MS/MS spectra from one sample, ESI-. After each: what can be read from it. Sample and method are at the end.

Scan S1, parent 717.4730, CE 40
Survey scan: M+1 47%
- <10%: 557.6243,557.5213,524.8648,499.7953,444.2281,281.2492,225.1863 [C14H25O2-],171.0052,152.9953 [C3H6O5P-]
- 10-30%: 657.4946,168.0421 [C8H8O4-•]
- >30%: 717.4728 [precursor],253.2171 [C16H29O2-],78.9577
Interpretation: Lipid: PG 16:1_16:1 (C38H71O10P, [M-H]-). RT 4.0 min.

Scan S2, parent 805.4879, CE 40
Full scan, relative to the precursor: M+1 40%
- 10-30%: 498.5136,348.3167,331.9907,317.0680,131.0993,72.9902
- >30%: 805.4894 [precursor],301.7871,281.2478 [C18H33O2-],253.2180,241.0114 [C6H10O8P-],152.9948 [C3H6O5P-],78.9577
Interpretation: Head-group and chain ions give phosphatidylinositol: PI 16:1_16:1, C41H75O13P, [M-H]-. RT 4.0 min.

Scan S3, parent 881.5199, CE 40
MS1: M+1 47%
- 10-30%: 845.8444,807.2198,303.2330 [C20H31O2-],301.7923,172.9374,169.2131,96.9682,73.9751
- >30%: 881.5240 [precursor],279.2331 [C18H31O2-],241.0116 [C6H10O8P-],78.9580 [O3P-]
Interpretation: Head-group and chain ions give phosphatidylinositol: PI 18:2_20:4, C47H79O13P, [M-H]-. RT 4.0 min.

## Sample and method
Sample origin: Homo sapiens; Rickettsia parkeri
Mass spectrometer: Thermo Q Exactive HF hybrid Orbitrap
Run details: strain: A549; time: 4 days; treatment: Rickettsia parkeri infection; material: A549 cells
Study: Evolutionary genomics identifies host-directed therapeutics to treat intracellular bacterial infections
